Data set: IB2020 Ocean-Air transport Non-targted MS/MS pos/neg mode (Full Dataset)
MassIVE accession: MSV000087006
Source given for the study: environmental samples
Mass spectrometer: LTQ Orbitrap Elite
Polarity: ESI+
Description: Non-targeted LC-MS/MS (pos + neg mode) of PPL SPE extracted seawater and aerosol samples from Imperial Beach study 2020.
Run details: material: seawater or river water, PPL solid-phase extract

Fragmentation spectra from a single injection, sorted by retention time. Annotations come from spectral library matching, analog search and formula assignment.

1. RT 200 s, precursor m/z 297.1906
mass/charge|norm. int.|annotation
59.049|30|C3H7O+
87.043|2|
89.059|68|C4H9O2+
103.075|100|C5H11O2+ (C8H18O5 lost)
104.052|3|
107.070|5|C4H11O3+ (C9H18O4 lost)
130.085|1|
133.085|45|
147.101|17|C7H15O3+ (C6H14O4 lost)
177.112|5|C8H17O4+ (C5H12O3 lost)
Which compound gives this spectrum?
Composition C13H29O7+; not identified further. Confidence 1.00.

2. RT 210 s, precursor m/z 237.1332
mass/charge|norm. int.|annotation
59.049|17|C3H7O+ (C7H14O5 lost)
103.075|42|C5H11O2+ (C5H10O4 lost)
117.054|100|C5H9O3+ (C5H12O3 lost)
147.048|1|
161.080|1|
177.090|1|
219.101|1|
What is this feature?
C10H21O6+; most likely C10H20O6 as [M+H]+. No structure assigned. Class: Carboxylic acids and derivatives. Confidence 0.99.
Candidates for C10H20O6 [M+H]+, with the chance of each: methyl 2-[2-[2-(2-methoxyethoxy)ethoxy]ethoxy]acetate, COCCOCCOCCOCC(=O)OC: 39% | 2-[2-(2-methoxyethoxy)ethoxy]ethyl 2-methoxyacetate, COCCOCCOCCOC(=O)COC: 24% | something else: 37%

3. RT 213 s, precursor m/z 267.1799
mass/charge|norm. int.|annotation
59.049|44|C3H7O+
73.064|51|C4H9O+ (C8H18O5 lost)
89.059|88|C4H9O2+ (C8H18O4 lost)
103.075|78|C5H11O2+ (C7H16O4 lost)
117.054|9|
117.090|100|C6H13O2+ (C6H14O4 lost)
133.085|53|
147.101|50|C7H15O3+ (C5H12O3 lost)
161.116|7|C8H17O3+ (C4H10O3 lost)
249.124|9|
Which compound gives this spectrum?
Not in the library, but it fragments like 2,5,8,11,14-Pentaoxahexadecan-16-ol (COCCOCCOCCOCCOCCO) offset by +14.0157 = +CH2. So [M+H]+ of C12H26O6. Reads as one more CH2 (methylated form or homolog). Treat the relationship as a lead only.

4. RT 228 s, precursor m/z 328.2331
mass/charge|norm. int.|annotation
59.049|31|C3H7O+
89.059|21|C4H9O2+
103.075|100|C5H11O2+
133.085|11|
147.101|83|C7H15O3+ (C7H19NO4 lost)
160.111|20|C11H14N+ (C3H20O7 lost)
169.096|9|
222.148|39|
266.174|22|
310.177|10|
Best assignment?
C14H34NO7+; most likely C14H30O7 as [M+NH4]+. No structure assigned. Class: Organooxygen compounds. Confidence 0.90.
Candidates for C14H30O7 [M+NH4]+, with the chance of each: COCCOCCOCCOCCOCCOCCOC: 31% | COCCOCCOCCOCCCOCCOCCO: 6% | OCCOCCOCCCOCCCOCCOCCO: 5% | something else: 58%

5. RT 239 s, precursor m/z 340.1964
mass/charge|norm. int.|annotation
89.059|5|C4H9O2+
101.059|14|C5H9O2+
103.075|5|C5H11O2+
117.054|100|C5H9O3+
130.086|4|
133.085|4|
161.080|7|C7H13O4+ (C7H17NO4 lost)
183.112|4|
263.148|6|C12H23O6+ (C2H7NO2 lost)
340.193|22|C14H30NO8+ (precursor)
Which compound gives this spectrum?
C14H30NO8+; most likely C14H26O8 as [M+NH4]+. No structure assigned. Confidence 0.93.
Candidates for C14H26O8 [M+NH4]+, with the chance of each: CCOC(=O)CCOCCOCCOCCOCCC(=O)O: 19% | CCOC(=O)CCOCCOCCOCCOCC(=O)OC: 13% | something else: 68%

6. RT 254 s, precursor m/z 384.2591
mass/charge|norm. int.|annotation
87.044|7|C4H7O2+
89.059|21|C4H9O2+
101.059|55|C5H9O2+
113.059|9|C6H9O2+
117.054|100|C5H9O3+
133.085|43|
161.080|11|C7H13O4+
177.111|7|C8H17O4+
307.174|19|C14H27O7+ (C3H11NO lost)
338.206|7|
Best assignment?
C17H38NO8+; most likely C17H34O8 as [M+NH4]+. No structure assigned. Confidence 0.96.
Candidates for C17H34O8 [M+NH4]+, with the chance of each: COC(=O)CCOCCOCCOCCOCCOCCOC(C)C: 11% | something else: 89%

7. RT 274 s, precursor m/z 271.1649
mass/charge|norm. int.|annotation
84.044|8|C4H6NO+ (C9H17NO3 lost)
97.101|10|C7H13+ (C6H10N2O4 lost)
101.070|14|C4H9N2O+ (C9H14O3 lost)
125.095|36|C8H13O+ (C5H10N2O3 lost)
129.065|35|C5H9N2O2+ (C8H14O2 lost)
130.049|100|C5H8NO3+ (C8H15NO lost)
142.122|15|C8H16NO+ (C5H7NO3 lost)
147.076|73|C5H11N2O3+ (C8H12O lost)
254.138|18|C13H20NO4+ (NH3 lost)
271.165|49|C13H23N2O4+ (precursor)
Best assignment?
Lipid FA 8:1 amide of glutamine (C13H22N2O4, [M+H]+), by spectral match. Class: N-acyl amide.

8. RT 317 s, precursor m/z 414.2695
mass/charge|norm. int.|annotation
59.049|5|C3H7O+
89.059|12|C4H9O2+
103.075|10|C5H11O2+
115.075|100|C6H11O2+
117.054|11|C5H9O3+
131.069|4|
133.085|7|
145.085|8|C7H13O3+
147.101|4|
265.154|4|
Which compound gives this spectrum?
C18H40NO9+; most likely C18H36O9 as [M+NH4]+. No structure assigned. Confidence 0.91.
Candidates for C18H36O9 [M+NH4]+, with the chance of each: C=COCCOCCOCCOCCOCCOCCOCCOCCO: 17% | CCCC(=O)OCCOCCOCCOCCOCCOCCOCCO: 8% | CC(=O)CCOCCOCCOCCOCCOCCOCCOCCO (in silico): 4% | something else: 71%

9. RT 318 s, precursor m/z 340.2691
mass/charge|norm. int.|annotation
89.059|96|C4H9O2+
101.095|22|C6H13O+
126.091|14|
131.070|13|C6H11O3+
133.085|100|
145.122|51|C8H17O2+ (C8H21NO4 lost)
177.111|24|C8H17O4+ (C8H21NO2 lost)
189.148|12|
239.148|31|C10H23O6+ (C6H15N lost)
295.210|77|C14H31O6+ (C2H7N lost)
Annotation?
C16H38NO6+; most likely C16H34O6 as [M+NH4]+. No structure assigned. Class: Organooxygen compounds. Confidence 0.97.
Candidates for C16H34O6 [M+NH4]+, with the chance of each: CCCCOCCOCCOCCOCCOCCOCC: 8% | 2-[2-[2-[2-(2-hexoxyethoxy)ethoxy]ethoxy]ethoxy]ethanol, CCCCCCOCCOCCOCCOCCOCCO: 8% | something else: 84%

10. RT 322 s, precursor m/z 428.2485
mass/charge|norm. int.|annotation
59.049|4|
101.059|43|C5H9O2+
102.062|3|
117.054|100|C5H9O3+
118.057|6|
161.080|13|C7H13O4+
Identity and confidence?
C18H38NO10+; most likely C18H34O10 as [M+NH4]+. No structure assigned. Confidence 0.94.
Candidates for C18H34O10 [M+NH4]+, with the chance of each: COC(=O)COCCOCCOCCOCCOCCOCCOCC(C)=O (in silico): 7% | CCOC(=O)CCOCCOCCOCCOCCOCCOCC(=O)OC: 6% | something else: 87%

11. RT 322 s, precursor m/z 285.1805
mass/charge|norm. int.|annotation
84.044|4|C4H6NO+
97.101|5|C7H13+ (C7H12N2O4 lost)
125.095|18|C8H13O+ (C6H12N2O3 lost)
142.122|10|C8H16NO+ (C6H9NO3 lost)
143.081|31|C6H11N2O2+ (C8H14O2 lost)
144.065|100|C6H10NO3+ (C8H15NO lost)
145.068|5|
161.091|20|C6H13N2O3+ (C8H12O lost)
268.153|7|C14H22NO4+ (NH3 lost)
285.180|21|C14H25N2O4+ (precursor)
What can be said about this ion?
C14H25N2O4+; most likely C14H24N2O4 as [M+H]+. No structure assigned. Confidence 0.82.
Candidates, with the chance of each: CCCCCC=CC(=O)NC(CCC(N)=O)C(=O)OC as [M+H]+ (in silico): 15% | CCCCCC(O)CC(=O)NC(CCC(N)=O)C(=O)OC as [M+H-H2O]+ (in silico): 5% | something else: 80%

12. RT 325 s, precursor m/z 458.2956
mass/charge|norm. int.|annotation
89.059|11|C4H9O2+
103.075|1|
115.075|100|C6H11O2+
117.054|3|
133.085|10|
159.101|2|
177.111|2|
257.091|1|
335.123|1|
440.179|1|
Which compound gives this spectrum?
C20H44NO10+; most likely C20H40O10 as [M+NH4]+. No structure assigned. Confidence 0.95.
Candidates for C20H40O10 [M+NH4]+, with the chance of each: C=COCCOCCOCCOCCOCCOCCOCCOCCOCCO (in silico): 8% | CCCOC(=O)CCOCCOCCOCCOCCOCCOCCOCCO (in silico): 5% | something else: 87%

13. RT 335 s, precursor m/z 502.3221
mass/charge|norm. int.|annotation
59.049|7|C3H7O+
89.059|36|C4H9O2+
103.075|14|C5H11O2+
115.075|100|C6H11O2+
117.054|6|C5H9O3+
117.090|5|C6H13O2+
133.085|29|
145.085|11|C7H13O3+
147.101|13|C7H15O3+
177.111|5|C8H17O4+
What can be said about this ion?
C22H48NO11+; most likely C22H44O11 as [M+NH4]+. No structure assigned. Class: Organooxygen compounds. Confidence 0.92.

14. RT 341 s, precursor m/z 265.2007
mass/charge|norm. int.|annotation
57.069|15|C4H9+
59.049|11|C3H7O+
83.085|20|C6H11+ (C7H18O5 lost)
89.059|100|C4H9O2+ (C9H20O3 lost)
101.095|57|C6H13O+ (C7H16O4 lost)
103.075|12|C5H11O2+ (C8H18O3 lost)
117.090|10|C6H13O2+ (C7H16O3 lost)
133.085|20|
145.122|27|C8H17O2+ (C5H12O3 lost)
265.198|12|C13H29O5+ (precursor)
Best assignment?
C13H29O5+; most likely C13H28O5 as [M+H]+. No structure assigned. Confidence 0.97.
Candidates for C13H28O5 [M+H]+, with the chance of each: 1-[2-[2-(2-butoxyethoxy)ethoxy]ethoxy]propan-2-ol, CCCCOCCOCCOCCOCC(C)O: 23% | 3-[2-[2-(2-butoxyethoxy)ethoxy]ethoxy]propan-1-ol, CCCCOCCOCCOCCOCCCO (in silico): 5% | something else: 72%

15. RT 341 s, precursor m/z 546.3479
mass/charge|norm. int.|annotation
87.043|2|
89.059|20|C4H9O2+
103.075|3|
115.075|100|C6H11O2+
129.090|3|
131.069|1|
133.085|20|
147.101|3|
159.101|3|
177.111|3|
Annotation?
C24H52NO12+; most likely C24H48O12 as [M+NH4]+. No structure assigned. Confidence 0.98.
Candidates for C24H48O12 [M+NH4]+, with the chance of each: CC(C)C(=O)OCCOCCOCCOCCOCCOCCOCCOCCOCCOCCO: 34% | CCCC(=O)OCCOCCOCCOCCOCCOCCOCCOCCOCCOCCO (in silico): 9% | C=COCCOCCOCCOCCOCCOCCOCCOCCOCCOCCOCCO: 5% | something else: 52%

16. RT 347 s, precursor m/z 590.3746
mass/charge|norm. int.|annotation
87.044|2|
89.059|17|C4H9O2+
107.069|1|
115.075|100|C6H11O2+
117.054|1|
129.090|2|
133.085|18|
159.101|4|
177.111|3|
343.163|2|
Which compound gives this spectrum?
C26H56NO13+; most likely C26H52O13 as [M+NH4]+. No structure assigned. Confidence 0.96.
Candidates for C26H52O13 [M+NH4]+, with the chance of each: CCCC(=O)OCCOCCOCCOCCOCCOCCOCCOCCOCCOCCOCCO: 34% | C=COCCOCCOCCOCCOCCOCCOCCOCCOCCOCCOCCOCCO: 9% | CC(C)C(=O)OCCOCCOCCOCCOCCOCCOCCOCCOCCOCCOCCO (in silico): 4% | something else: 53%

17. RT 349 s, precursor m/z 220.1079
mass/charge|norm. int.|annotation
87.044|11|C4H7O2+ (C7H7N3 lost)
118.065|1|C8H8N+ (C3H6N2O2 lost)
127.015|1|
132.080|1|C9H10N+ (C2H4N2O2 lost)
134.071|3|C7H8N3+ (C4H6O2 lost)
161.095|1|
162.091|1|C10H12NO+ (CH2N2O lost)
189.054|1|
215.049|1|
220.107|100|C11H14N3O2+ (precursor)
What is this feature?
C11H14N3O2+; most likely C11H13N3O2 as [M+H]+. No structure assigned. Confidence 0.77.

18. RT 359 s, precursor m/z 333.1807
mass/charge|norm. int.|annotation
148.075|27|C9H10NO+ (C9H15NO3 lost)
180.101|100|C10H14NO2+ (C8H11NO2 lost)
208.096|48|C11H14NO3+ (C7H11NO lost)
259.145|3|
273.159|19|C16H21N2O2+ (C2H4O2 lost)
301.116|3|
301.151|10|
302.101|4|
315.182|4|
333.185|4|
Which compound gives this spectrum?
C18H25N2O4+; most likely C18H24N2O4 as [M+H]+. No structure assigned. Confidence 0.94.

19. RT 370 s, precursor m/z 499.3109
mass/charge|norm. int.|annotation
59.049|2|
85.064|1|
87.043|1|
89.059|11|C4H9O2+
115.074|1|
117.091|1|
129.090|100|C7H13O2+
133.085|13|
173.116|2|
Best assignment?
Composition C23H47O11+; not identified further. Confidence 0.99.

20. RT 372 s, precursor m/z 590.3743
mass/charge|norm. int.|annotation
87.043|12|C4H7O2+
89.059|27|C4H9O2+
103.038|7|C4H7O3+
131.070|4|C6H11O3+
133.085|27|
159.101|100|C8H15O3+
163.097|3|
177.113|5|
323.090|3|
324.094|4|
What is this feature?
C26H56NO13+; most likely C26H52O13 as [M+NH4]+. No structure assigned. Class: Carboxylic acids and derivatives. Confidence 0.99.
Candidates for C26H52O13 [M+NH4]+, with the chance of each: CCCCOC(=O)COCCOCCOCCOCCOCCOCCOCCOCCOCCOCCO (in silico): 14% | something else: 86%

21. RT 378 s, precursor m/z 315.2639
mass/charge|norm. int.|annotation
212.200|100|C13H26NO+ (C4H9NO2 lost)
213.203|7|
297.186|1|
Which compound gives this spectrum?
Composition C17H35N2O3+; not identified further. Confidence 0.91.
Candidates, with the chance of each: carboxymethyl-[3-(decanoylamino)propyl]-dimethylazanium, CCCCCCCCCC(=O)NCCC[N+](C)(C)CC(=O)O as [M]+: 11% | 2-[3-(decanoylamino)propyl-dimethylazaniumyl]acetate, CCCCCCCCCC(=O)NCCC[N+](C)(C)CC(=O)[O-] as [M+H]+: 6% | something else: 83%

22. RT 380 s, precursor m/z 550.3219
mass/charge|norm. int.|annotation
87.044|2|
89.059|12|C4H9O2+
91.054|3|
103.039|2|
133.085|12|
163.075|100|C10H11O2+
167.106|5|C10H15O2+
177.112|3|
207.101|4|
418.231|2|
Annotation?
C26H48NO11+; most likely C26H44O11 as [M+NH4]+. No structure assigned. Class: Benzene and substituted derivatives. Confidence 0.99.
Candidates for C26H44O11 [M+NH4]+, with the chance of each: O=C(Cc1ccccc1)OCCOCCOCCOCCOCCOCCOCCOCCOCCO (in silico): 21% | something else: 79%

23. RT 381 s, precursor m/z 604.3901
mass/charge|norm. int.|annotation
87.043|2|
89.059|12|C4H9O2+
129.090|100|C7H13O2+
130.094|7|
133.085|12|
173.116|3|
177.111|2|
357.180|2|
What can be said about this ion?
C27H58NO13+; most likely C27H54O13 as [M+NH4]+. No structure assigned. Confidence 0.98.
Candidates for C27H54O13 [M+NH4]+, with the chance of each: CCC(C)C(=O)OCCOCCOCCOCCOCCOCCOCCOCCOCCOCCOCCO: 23% | CC(C)CC(=O)OCCOCCOCCOCCOCCOCCOCCOCCOCCOCCOCCO (in silico): 6% | CCCCC(=O)OCCOCCOCCOCCOCCOCCOCCOCCOCCOCCOCCO (in silico): 5% | something else: 66%

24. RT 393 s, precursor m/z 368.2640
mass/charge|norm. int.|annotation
89.059|20|C4H9O2+
103.075|12|C5H11O2+
117.054|100|C5H9O3+
145.121|16|C8H17O2+
161.080|14|C7H13O4+
212.116|14|
337.145|21|
350.174|11|
351.160|28|
351.195|13|
What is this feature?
C17H38NO7+; most likely C17H34O7 as [M+NH4]+. No structure assigned. Confidence 0.95.
Candidates for C17H34O7 [M+NH4]+, with the chance of each: CCCCOCCOCCOCCOCCOCCC(=O)OCC: 32% | CCCCCCOCCOCCOCCOCCOCC(=O)OC: 20% | something else: 48%

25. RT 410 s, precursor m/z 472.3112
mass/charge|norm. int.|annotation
59.049|20|C3H7O+
89.059|43|C4H9O2+
101.096|12|C6H13O+
103.075|100|C5H11O2+
117.054|55|C5H9O3+
133.085|19|
145.121|28|C8H17O2+
147.101|46|C7H15O3+
189.148|18|C10H21O3+
455.996|20|
What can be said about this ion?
C21H46NO10+; most likely C21H42O10 as [M+NH4]+. No structure assigned. Class: Carboxylic acids and derivatives. Confidence 0.94.
Candidates for C21H42O10 [M+NH4]+, with the chance of each: CCCCOCCOCCOCCOCCOCCOCCOCCOCC(=O)OC: 35% | CCCCOCCOCCOCCOCCOCCOCCOCCOCCC(=O)O: 3% | something else: 62%

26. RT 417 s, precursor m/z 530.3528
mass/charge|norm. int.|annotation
89.059|7|C4H9O2+
103.038|47|C4H7O3+
103.075|15|C5H11O2+
117.054|67|C5H9O3+
129.090|100|C7H13O2+
131.069|7|C6H11O3+
143.106|31|C8H15O2+
147.100|7|C7H15O3+
159.101|16|C8H15O3+
161.080|6|C7H13O4+
Identity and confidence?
C24H52NO11+; most likely C24H48O11 as [M+NH4]+. No structure assigned. Confidence 0.99.

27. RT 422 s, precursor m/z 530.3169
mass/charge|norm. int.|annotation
59.049|7|C3H7O+
89.059|11|C4H9O2+
101.095|6|C6H13O+
103.038|4|
103.075|19|C5H11O2+
117.054|100|C5H9O3+
129.090|15|C7H13O2+
145.122|9|C8H17O2+
147.101|3|
161.080|11|C7H13O4+
What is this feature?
C23H48NO12+; most likely C23H44O12 as [M+NH4]+. No structure assigned. Class: Carboxylic acids and derivatives. Confidence 0.99.

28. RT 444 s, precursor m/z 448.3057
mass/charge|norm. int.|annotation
144.044|100|C9H6NO+
145.100|8|C11H13+
180.101|40|C10H14NO2+
305.184|6|
309.257|57|C23H33+ (C3H9NO5 lost)
323.138|12|
337.252|18|C24H33O+ (C2H9NO4 lost)
355.262|36|C24H35O2+ (C2H7NO3 lost)
373.274|7|
430.295|7|
Annotation?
Tentative composition C26H42NO5+. Class: Steroids and steroid derivatives. Confidence 0.65.

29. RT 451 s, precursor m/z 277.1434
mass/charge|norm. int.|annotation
161.059|7|C10H9O2+ (C6H12O2 lost)
175.111|4|C12H15O+ (C4H6O3 lost)
182.015|3|
193.049|88|C10H9O4+ (C6H12 lost)
199.111|7|C14H15O+ (C2H6O3 lost)
217.121|23|C14H17O2+ (C2H4O2 lost)
245.117|4|
253.005|10|
259.131|8|C16H19O3+ (H2O lost)
277.140|100|C16H21O4+ (precursor)
Which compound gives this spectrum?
Composition C16H21O4+; not identified further. Confidence 0.98.

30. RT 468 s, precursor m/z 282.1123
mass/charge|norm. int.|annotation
151.038|100|C8H7O3+ (C9H9N lost)
152.042|8|
158.059|16|C10H8NO+ (C7H8O2 lost)
159.063|2|
282.112|25|C17H16NO3+ (precursor)
Best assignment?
C17H16NO3+; most likely C17H15NO3 as [M+H]+. No structure assigned. Confidence 0.99.

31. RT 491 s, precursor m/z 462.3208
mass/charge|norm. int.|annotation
90.054|8|C3H8NO2+
145.101|9|C11H13+
149.131|8|C11H17+
309.256|71|C23H33+ (C4H11NO5 lost)
319.238|7|
327.266|5|C23H35O+ (C4H9NO4 lost)
337.251|25|C24H33O+ (C3H11NO4 lost)
355.261|34|C24H35O2+ (C3H9NO3 lost)
373.270|6|C24H37O3+ (C3H7NO2 lost)
462.316|100|C27H44NO5+ (precursor)
Identity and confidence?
C27H44NO5+; most likely C27H43NO5 as [M+H]+. No structure assigned. Class: Steroids and steroid derivatives. Confidence 0.91.
Candidates for C27H43NO5 [M+H]+, with the chance of each: COC(=O)CNC(=O)CCC(C)C1CCC2C3CCC4CC(O)CCC4(C)C3CC(=O)C12C (in silico): 9% | CC(NC(=O)CCC(C)C1CCC2C3CCC4CC(O)CCC4(C)C3CC(=O)C12C)C(=O)O (in silico): 3% | something else: 88%

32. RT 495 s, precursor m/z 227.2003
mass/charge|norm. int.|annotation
85.101|1|C6H13+ (C8H14O2 lost)
95.085|1|C7H11+ (C7H16O2 lost)
109.100|1|C8H13+ (C6H14O2 lost)
199.111|1|
227.200|100|C14H27O2+ (precursor)
Best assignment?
Composition C14H27O2+; not identified further. Confidence 0.98.
Candidates for C14H26O2 [M+H]+, with the chance of each: 3-oxo-Tetradecanal, CCCCCCCCCCCC(=O)CC=O: 6% | Vinyl laurate, C=COC(=O)CCCCCCCCCCC: 4% | tetradecane-2,4-dione, CCCCCCCCCCC(=O)CC(C)=O: 3% | something else: 87%

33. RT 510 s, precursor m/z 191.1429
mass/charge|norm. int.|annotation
107.085|2|C8H11+ (C5H8O lost)
121.101|2|C9H13+ (C4H6O lost)
131.085|2|C10H11+ (C3H8O lost)
135.080|2|C9H11O+ (C4H8 lost)
135.116|3|C10H15+ (C3H4O lost)
145.101|2|C11H13+ (C2H6O lost)
163.111|2|C11H15O+ (C2H4 lost)
173.095|2|
173.132|4|C13H17+ (H2O lost)
191.142|100|C13H19O+ (precursor)
Which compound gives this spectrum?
Composition C13H19O+; not identified further. Confidence 1.00.

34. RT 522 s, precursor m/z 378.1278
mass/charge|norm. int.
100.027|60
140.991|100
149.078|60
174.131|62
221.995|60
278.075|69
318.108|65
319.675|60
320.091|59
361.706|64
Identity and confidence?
Not annotated.

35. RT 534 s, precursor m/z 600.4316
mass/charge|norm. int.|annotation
89.059|11|C4H9O2+
101.059|100|C5H9O2+
117.054|15|C5H9O3+
129.091|10|C7H13O2+
133.086|11|
134.071|10|C9H10O+•
143.107|6|C8H15O2+
163.148|8|
177.111|6|C8H17O4+
290.149|8|
What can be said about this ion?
C29H62NO11+; most likely C29H58O11 as [M+NH4]+. No structure assigned. Confidence 0.93.
Candidates for C29H58O11 [M+NH4]+, with the chance of each: COC(=O)CCCCCCCCCCCOCCOCCOCCOCCOCCOCCOCCOCCO (in silico): 13% | something else: 87%

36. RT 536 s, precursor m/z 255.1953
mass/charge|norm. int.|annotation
71.085|31|C5H11+ (C10H16O3 lost)
81.069|25|C6H9+ (C9H18O3 lost)
121.101|20|C9H13+ (C6H14O3 lost)
123.116|29|C9H15+ (C6H12O3 lost)
141.127|100|C9H17O+ (C6H10O2 lost)
177.163|35|C13H21+ (C2H6O3 lost)
181.158|37|C12H21O+ (C3H6O2 lost)
208.030|21|
212.026|20|
236.024|20|
Annotation?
Composition C15H27O3+; not identified further. Confidence 1.00.

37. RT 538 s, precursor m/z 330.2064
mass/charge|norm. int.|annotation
202.121|2|C13H16NO+ (C7H12O2 lost)
270.149|1|
284.199|5|C19H26NO+ (CH2O2 lost)
298.182|2|
310.041|1|
312.196|1|
330.206|100|C20H28NO3+ (precursor)
Identity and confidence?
Composition C20H28NO3+; not identified further. Confidence 0.98.
Candidates for C20H27NO3 [M+H]+, with the chance of each: CC(C)c1ccc2c(c1)C(=NO)CC1C(C)(C(=O)O)CCCC21C: 12% | something else: 88%

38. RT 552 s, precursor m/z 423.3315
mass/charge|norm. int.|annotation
57.070|13|C4H9+
59.049|32|C3H7O+
71.085|33|C5H11+
83.085|11|C6H11+
85.101|41|C6H13+
89.059|100|C4H9O2+
107.070|8|
117.090|13|C6H13O2+
133.085|76|
177.112|17|C8H17O4+
Which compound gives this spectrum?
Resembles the [M+H]+ spectrum of Laureth-5 (CCCCCCCCCCCCOCCOCCOCCOCCOCCO, m/z 407.3367); the precursor differs by +O. That gives C22H46O7 ([M+H]+). Treat the relationship as a lead only.
